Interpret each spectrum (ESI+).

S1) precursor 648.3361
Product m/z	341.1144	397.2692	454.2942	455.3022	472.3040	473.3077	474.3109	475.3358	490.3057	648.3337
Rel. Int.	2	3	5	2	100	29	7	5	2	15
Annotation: Ion C32H51NNaO11+, likely [M+Na]+ of C32H51NO11; structure open. Likely class: Steroids and steroid derivatives. Elutes at 322 s.
Possible structures for C32H51NO11 [M+Na]+ (probability): Glycochenodeoxycholic acid 3-glucuronide, CC(CCC(=O)NCC(=O)O)C1CCC2C3C(O)CC4CC(OC5OC(C(=O)O)C(O)C(O)C5O)CCC4(C)C3CCC12C 0.14 | CC(CCC(=O)NCC(=O)O)C1CCC2C3CCC4CC(OC5OC(C(=O)O)C(O)C(O)C5O)CCC4(C)C3CC(O)C12C (in silico) 0.10 | something else 0.76
Peak assignments: m/z 648.3337 precursor | m/z 475.3358 C27H48NaO5+ | m/z 454.2942 C28H40NO4+

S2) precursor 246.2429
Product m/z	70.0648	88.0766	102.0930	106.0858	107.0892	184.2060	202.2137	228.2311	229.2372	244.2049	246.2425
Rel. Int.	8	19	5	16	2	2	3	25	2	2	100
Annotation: Ion formula C14H32NO2+; adduct and structure open. Elutes at 305 s.
Peak assignments: m/z 246.2425 precursor | m/z 228.2311 C14H30NO+ loss of H2O | m/z 184.2060 C12H26N+ loss of C2H6O2

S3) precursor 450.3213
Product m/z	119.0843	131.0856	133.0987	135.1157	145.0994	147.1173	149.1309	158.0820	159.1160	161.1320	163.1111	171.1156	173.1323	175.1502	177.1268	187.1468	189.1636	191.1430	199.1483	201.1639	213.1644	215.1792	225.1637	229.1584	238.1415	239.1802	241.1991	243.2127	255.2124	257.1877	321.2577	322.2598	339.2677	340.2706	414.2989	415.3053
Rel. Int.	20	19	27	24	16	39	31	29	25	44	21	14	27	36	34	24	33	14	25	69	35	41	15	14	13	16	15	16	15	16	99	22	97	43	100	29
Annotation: [M+H]+, C26H43NO5, CC(CCC(=O)NCC(=O)O)C1CCC2C3C(O)CC4CC(O)CCC4(C)C3CCC12C, Glycoursodeoxycholic acid [level 2] Could also be glycodeoxycholic acid (CC(CCC(=O)NCC(=O)O)C1CCC2C3CCC4CC(O)CCC4(C)C3CC(O)C12C). (Lipids and lipid-like molecules / Steroids and steroid derivatives). Elutes at 320 s.
Peak assignments: m/z 414.2989 C26H40NO3+ loss of 2 H2O | m/z 339.2677 C24H35O+ | m/z 321.2577 C24H33+ | m/z 229.1584 C16H21O+ | m/z 225.1637 C17H21+ | m/z 215.1792 C16H23+ | m/z 201.1639 C15H21+ | m/z 199.1483 C15H19+ | m/z 191.1430 C13H19O+ | m/z 189.1636 C14H21+ | m/z 187.1468 C14H19+ | m/z 177.1268 C12H17O+ | m/z 173.1323 C13H17+ | m/z 171.1156 C13H15+ | m/z 163.1111 C11H15O+ | m/z 161.1320 C12H17+ | m/z 159.1160 C12H15+ | m/z 147.1173 C11H15+ | m/z 135.1157 C10H15+ | m/z 131.0856 C10H11+ | m/z 119.0843 C9H11+

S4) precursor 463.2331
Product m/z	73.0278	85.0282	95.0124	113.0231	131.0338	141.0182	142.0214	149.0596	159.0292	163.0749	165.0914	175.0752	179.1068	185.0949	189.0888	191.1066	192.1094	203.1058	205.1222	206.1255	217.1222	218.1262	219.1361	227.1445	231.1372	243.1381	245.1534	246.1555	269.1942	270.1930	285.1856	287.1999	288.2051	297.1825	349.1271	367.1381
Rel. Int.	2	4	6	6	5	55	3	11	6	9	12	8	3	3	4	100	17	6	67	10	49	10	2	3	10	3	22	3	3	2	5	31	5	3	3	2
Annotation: Ion formula C25H35O8+; adduct and structure open. Elutes at 359 s.
Peak assignments: m/z 287.1999 C19H27O2+ | m/z 285.1856 C19H25O2+ | m/z 245.1534 C16H21O2+ | m/z 231.1372 C15H19O2+ | m/z 217.1222 C14H17O2+ | m/z 205.1222 C13H17O2+ | m/z 203.1058 C13H15O2+ | m/z 191.1066 C12H15O2+ | m/z 175.0752 C11H11O2+ | m/z 165.0914 C10H13O2+ | m/z 163.0749 C10H11O2+ | m/z 159.0292 C6H7O5+ | m/z 149.0596 C9H9O2+ | m/z 141.0182 C6H5O4+ | m/z 131.0338 C5H7O4+ | m/z 113.0231 C5H5O3+ | m/z 95.0124 C5H3O2+

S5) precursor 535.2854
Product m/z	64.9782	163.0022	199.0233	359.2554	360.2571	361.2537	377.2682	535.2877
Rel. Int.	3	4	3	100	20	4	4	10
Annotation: Ion C27H44NaO9+, likely [M+Na]+ of C27H44O9; structure open. Likely class: Steroids and steroid derivatives. Elutes at 317 s.
Possible structures for C27H44O9 [M+Na]+ (probability): Pregnanetriol 3a-O-b-glucuronide, CC(O)C1(O)CCC2C3CCC4CC(OC5OC(C(=O)O)C(O)C(O)C5O)CCC4(C)C3CCC21C 0.09 | CC(O)C1CCC2C3CC(O)C4CC(OC5OC(C(=O)O)C(O)C(O)C5O)CCC4(C)C3CCC12C 0.04 | something else 0.87
Peak assignments: m/z 535.2877 precursor | m/z 359.2554 C21H36NaO3+

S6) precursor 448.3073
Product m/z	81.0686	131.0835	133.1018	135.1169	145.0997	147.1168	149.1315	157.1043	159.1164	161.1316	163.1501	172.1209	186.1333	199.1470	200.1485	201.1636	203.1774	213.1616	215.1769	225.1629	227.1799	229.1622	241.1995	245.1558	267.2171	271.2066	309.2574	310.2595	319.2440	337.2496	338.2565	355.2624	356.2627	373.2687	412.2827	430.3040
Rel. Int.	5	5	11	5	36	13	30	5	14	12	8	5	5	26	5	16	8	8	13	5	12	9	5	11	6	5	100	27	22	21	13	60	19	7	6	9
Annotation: Ion formula C26H42NO5+; adduct and structure open. Likely class: Steroids and steroid derivatives. Elutes at 336 s.
Peak assignments: m/z 412.2827 C26H38NO3+ loss of 2 H2O | m/z 355.2624 C24H35O2+ loss of C2H7NO3 | m/z 309.2574 C23H33+ | m/z 227.1799 C17H23+ | m/z 225.1629 C17H21+ | m/z 201.1636 C15H21+ | m/z 199.1470 C15H19+ | m/z 161.1316 C12H17+ | m/z 159.1164 C12H15+ | m/z 149.1315 C11H17+ | m/z 147.1168 C11H15+ | m/z 135.1169 C10H15+ | m/z 133.1018 C10H13+

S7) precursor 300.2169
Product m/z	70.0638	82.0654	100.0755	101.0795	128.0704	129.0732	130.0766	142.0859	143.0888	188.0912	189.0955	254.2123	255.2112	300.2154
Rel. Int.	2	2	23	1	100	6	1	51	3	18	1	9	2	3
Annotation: Ion C16H30NO4+, likely [M+H]+ of C16H29NO4; structure open. Likely class: Carboxylic acids and derivatives. Elutes at 303 s.
Possible structures for C16H29NO4 [M+H]+ (probability): 4-(2-ethylhexoxy)-4-oxo-2-pyrrolidin-1-ylbutanoic acid, CCCCC(CC)COC(=O)CC(C(=O)O)N1CCCC1 0.22 | CCCCC(CC)COC(=O)CCN1CCCC1C(=O)O (in silico) 0.08 | something else 0.70
Peak assignments: m/z 300.2154 precursor | m/z 188.0912 C8H14NO4+ | m/z 142.0859 C7H12NO2+ | m/z 128.0704 C6H10NO2+ | m/z 100.0755 C5H10NO+

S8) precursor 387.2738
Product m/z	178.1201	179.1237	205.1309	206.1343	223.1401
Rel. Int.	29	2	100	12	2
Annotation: Ion formula C20H36N4NaO2+; adduct and structure open. Elutes at 252 s.
Peak assignments: m/z 205.1309 C10H18N2NaO+ | m/z 178.1201 C9H17NNaO+

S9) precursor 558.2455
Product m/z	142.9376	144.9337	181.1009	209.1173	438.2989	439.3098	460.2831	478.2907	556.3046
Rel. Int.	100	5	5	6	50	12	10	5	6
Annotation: No annotation. Elutes at 338 s.

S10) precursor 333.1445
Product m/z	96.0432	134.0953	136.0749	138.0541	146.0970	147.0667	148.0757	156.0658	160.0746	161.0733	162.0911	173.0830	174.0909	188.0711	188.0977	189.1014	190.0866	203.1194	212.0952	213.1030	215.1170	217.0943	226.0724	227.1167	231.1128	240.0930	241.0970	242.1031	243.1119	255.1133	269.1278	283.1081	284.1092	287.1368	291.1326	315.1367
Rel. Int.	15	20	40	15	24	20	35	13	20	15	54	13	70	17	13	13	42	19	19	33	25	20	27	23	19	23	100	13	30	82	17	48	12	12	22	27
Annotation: Ion formula probably C17H21N2O5+. Elutes at 267 s.
Peak assignments: m/z 291.1326 C15H19N2O4+ loss of C2H2O | m/z 283.1081 C16H15N2O3+ loss of CH6O2 | m/z 269.1278 C16H17N2O2+ loss of CH2O2 + H2O | m/z 255.1133 C15H15N2O2+ loss of C2H6O3 | m/z 243.1119 C14H15N2O2+ loss of C3H6O3 | m/z 241.0970 C14H13N2O2+ loss of C3H8O3 | m/z 231.1128 C13H15N2O2+ | m/z 227.1167 C14H15N2O+ | m/z 226.0724 C13H10N2O2+• | m/z 215.1170 C13H15N2O+ | m/z 190.0866 C11H12NO2+ | m/z 189.1014 C11H13N2O+ | m/z 188.0711 C11H10NO2+ | m/z 174.0909 C11H12NO+ | m/z 173.0830 C11H11NO+• | m/z 162.0911 C10H12NO+ | m/z 160.0746 C10H10NO+ | m/z 156.0658 C7H10NO3+ | m/z 148.0757 C9H10NO+ | m/z 147.0667 C9H9NO+• | m/z 146.0970 C10H12N+ | m/z 138.0541 C7H8NO2+ | m/z 136.0749 C8H10NO+ | m/z 134.0953 C9H12N+ | m/z 96.0432 C5H6NO+

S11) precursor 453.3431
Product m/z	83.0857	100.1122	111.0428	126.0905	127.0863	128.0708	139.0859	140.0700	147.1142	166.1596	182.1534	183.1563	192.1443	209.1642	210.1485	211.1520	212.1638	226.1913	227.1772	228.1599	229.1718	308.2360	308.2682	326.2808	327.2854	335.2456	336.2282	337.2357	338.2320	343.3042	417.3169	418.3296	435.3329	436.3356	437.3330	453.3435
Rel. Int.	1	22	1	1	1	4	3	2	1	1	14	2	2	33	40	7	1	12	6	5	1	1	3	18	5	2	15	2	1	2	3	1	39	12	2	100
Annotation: Ion formula C24H45N4O4+; adduct and structure open. Likely class: Lactams. Elutes at 233 s.
Peak assignments: m/z 453.3435 precursor | m/z 435.3329 C24H43N4O3+ loss of H2O | m/z 343.3042 C18H39N4O2+ | m/z 337.2357 C20H33O4+ | m/z 336.2282 C18H30N3O3+ | m/z 335.2456 C23H31N2+ | m/z 308.2682 C18H34N3O+ | m/z 228.1599 C12H22NO3+ | m/z 226.1913 C12H24N3O+ | m/z 210.1485 C12H20NO2+ | m/z 209.1642 C12H21N2O+ | m/z 182.1534 C11H20NO+ | m/z 140.0700 C7H10NO2+ | m/z 139.0859 C7H11N2O+ | m/z 128.0708 C6H10NO2+ | m/z 100.1122 C6H14N+

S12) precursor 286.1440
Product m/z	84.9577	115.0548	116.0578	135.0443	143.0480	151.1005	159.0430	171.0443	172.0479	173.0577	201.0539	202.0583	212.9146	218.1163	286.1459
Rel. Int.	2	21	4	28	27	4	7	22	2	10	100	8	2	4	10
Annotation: Piperine, C17H19NO3, [M+H]+, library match (level 2). SMILES O=C(C=CC=Cc1ccc2c(c1)OCO2)N1CCCCC1. Elutes at 364 s.
Peak assignments: m/z 286.1459 precursor | m/z 201.0539 C12H9O3+ (piece *C(=O)C=CC=Cc1ccc2c(c1)OCO2) | m/z 171.0443 C11H7O2+ | m/z 159.0430 C10H7O2+ | m/z 143.0480 C10H7O+ | m/z 135.0443 C8H7O2+ | m/z 115.0548 C9H7+

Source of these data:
Source: Homo sapiens
Acquired on: maXis
Preparation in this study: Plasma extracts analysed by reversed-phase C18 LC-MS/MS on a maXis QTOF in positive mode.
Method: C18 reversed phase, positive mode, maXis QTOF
Material: blood plasma
Data set: ONR - Human-Plasma - QTOF
